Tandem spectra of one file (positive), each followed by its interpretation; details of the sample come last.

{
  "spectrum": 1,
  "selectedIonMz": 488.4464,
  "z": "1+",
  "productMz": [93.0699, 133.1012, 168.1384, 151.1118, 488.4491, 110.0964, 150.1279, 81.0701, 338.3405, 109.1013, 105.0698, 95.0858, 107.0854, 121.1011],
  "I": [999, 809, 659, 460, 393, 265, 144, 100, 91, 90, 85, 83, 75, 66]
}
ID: Ion formula C32H58NO2+; adduct and structure open. tR 11.0 min.
Peaks: 81.0701 C6H9+; 93.0699 C7H9+; 95.0858 C7H11+; 105.0698 C8H9+; 107.0854 C8H11+; 109.1013 C8H13+; 110.0964 C7H12N+; 121.1011 C9H13+; 133.1012 C10H13+; 150.1279 C10H16N+; 151.1118 C10H15O+; 168.1384 C10H18NO+; 488.4491 C32H58NO2+ precursor

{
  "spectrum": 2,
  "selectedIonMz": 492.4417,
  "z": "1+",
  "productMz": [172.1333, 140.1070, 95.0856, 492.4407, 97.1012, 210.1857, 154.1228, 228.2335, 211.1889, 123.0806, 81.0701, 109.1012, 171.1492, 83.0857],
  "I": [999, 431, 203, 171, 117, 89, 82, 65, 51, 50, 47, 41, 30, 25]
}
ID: Ion formula C31H58NO3+; adduct and structure open. tR 11.1 min.
Peaks: 81.0701 C6H9+; 95.0856 C7H11+; 97.1012 C7H13+; 109.1012 C8H13+; 123.0806 C8H11O+; 140.1070 C8H14NO+; 154.1228 C9H16NO+; 172.1333 C9H18NO2+; 210.1857 C13H24NO+; 492.4407 C31H58NO3+ precursor

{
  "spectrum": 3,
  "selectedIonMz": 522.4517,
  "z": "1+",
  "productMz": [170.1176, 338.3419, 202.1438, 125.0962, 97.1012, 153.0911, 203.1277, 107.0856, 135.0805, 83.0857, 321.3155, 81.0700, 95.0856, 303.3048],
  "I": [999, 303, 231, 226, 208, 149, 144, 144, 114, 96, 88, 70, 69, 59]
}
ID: Ion formula C32H60NO4+; adduct and structure open. tR 11.5 min.
Peaks: 81.0700 C6H9+; 83.0857 C6H11+; 95.0856 C7H11+; 97.1012 C7H13+; 107.0856 C8H11+; 125.0962 C8H13O+; 135.0805 C9H11O+; 153.0911 C9H13O2+; 170.1176 C9H16NO2+; 202.1438 C10H20NO3+; 203.1277 C10H19O4+; 303.3048 C22H39+; 321.3155 C22H41O+; 338.3419 C22H44NO+

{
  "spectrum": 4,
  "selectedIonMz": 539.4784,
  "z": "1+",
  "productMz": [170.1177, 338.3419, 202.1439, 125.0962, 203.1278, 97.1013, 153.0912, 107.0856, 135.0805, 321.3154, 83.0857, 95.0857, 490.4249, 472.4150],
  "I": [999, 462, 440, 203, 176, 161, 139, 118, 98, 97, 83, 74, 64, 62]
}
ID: Ion formula probably C32H63N2O4+. tR 11.5 min.
Peaks: 83.0857 C6H11+; 95.0857 C7H11+; 97.1013 C7H13+; 107.0856 C8H11+; 125.0962 C8H13O+; 135.0805 C9H11O+; 153.0912 C9H13O2+; 170.1177 C9H16NO2+; 202.1439 C10H20NO3+; 203.1278 C10H19O4+; 321.3154 C22H41O+; 338.3419 C22H44NO+; 472.4150 C31H54NO2+ (CH9NO2 lost); 490.4249 C31H56NO3+ (CH7NO lost)

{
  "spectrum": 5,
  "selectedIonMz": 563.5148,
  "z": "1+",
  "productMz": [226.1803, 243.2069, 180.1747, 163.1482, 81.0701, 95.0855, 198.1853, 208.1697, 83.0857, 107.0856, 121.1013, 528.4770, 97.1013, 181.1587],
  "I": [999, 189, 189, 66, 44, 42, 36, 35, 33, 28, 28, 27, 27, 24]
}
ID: Ion formula probably C35H67N2O3+. tR 11.8 min.
Chance of each structure for C35H66N2O3 [M+H]+: CCCCCCCCC=CCCCCCCCCCCCC(=O)NC(=O)CCCCCCCCCCCC(N)=O (in silico) (18%); other (82%)
Peaks: 81.0701 C6H9+; 95.0855 C7H11+; 163.1482 C12H19+; 180.1747 C12H22N+; 226.1803 C13H24NO2+; 243.2069 C13H27N2O2+

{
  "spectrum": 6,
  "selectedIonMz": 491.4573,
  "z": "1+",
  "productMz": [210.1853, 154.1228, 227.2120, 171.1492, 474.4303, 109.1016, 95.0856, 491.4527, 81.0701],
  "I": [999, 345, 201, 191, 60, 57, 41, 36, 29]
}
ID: Ion formula C31H59N2O2+; adduct and structure open. tR 11.8 min.
Peaks: 95.0856 C7H11+; 109.1016 C8H13+; 154.1228 C9H16NO+; 171.1492 C9H19N2O+; 210.1853 C13H24NO+; 227.2120 C13H27N2O+; 474.4303 C31H56NO2+ (NH3 lost); 491.4527 C31H59N2O2+ precursor

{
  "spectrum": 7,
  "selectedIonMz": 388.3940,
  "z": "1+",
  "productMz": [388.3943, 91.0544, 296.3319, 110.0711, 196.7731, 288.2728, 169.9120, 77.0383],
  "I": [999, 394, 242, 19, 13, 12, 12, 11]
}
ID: Ion formula C27H50N+; adduct and structure open. Likely class: Benzene and substituted derivatives. tR 12.4 min.
Peaks: 91.0544 C7H7+; 296.3319 C20H42N+ (C7H8 lost); 388.3943 C27H50N+ precursor

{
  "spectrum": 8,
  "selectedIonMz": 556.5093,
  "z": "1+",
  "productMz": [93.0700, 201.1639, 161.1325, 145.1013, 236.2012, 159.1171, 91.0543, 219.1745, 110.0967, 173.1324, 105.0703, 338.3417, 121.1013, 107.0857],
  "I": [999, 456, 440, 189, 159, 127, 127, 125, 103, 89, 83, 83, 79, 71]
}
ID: Precursor ion composition C37H66NO2+; no structure assigned. tR 12.9 min.
Peaks: 91.0543 C7H7+; 93.0700 C7H9+; 105.0703 C8H9+; 107.0857 C8H11+; 110.0967 C7H12N+; 121.1013 C9H13+; 145.1013 C11H13+; 159.1171 C12H15+; 161.1325 C12H17+; 173.1324 C13H17+; 201.1639 C15H21+; 219.1745 C15H23O+; 236.2012 C15H26NO+; 338.3417 C22H44NO+

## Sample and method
Acquired on: Q Exactive
Sample: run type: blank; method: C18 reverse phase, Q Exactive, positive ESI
Project: Lab ETNP 2017 and 2018
Tags: DOM, marine metabolomes
Repository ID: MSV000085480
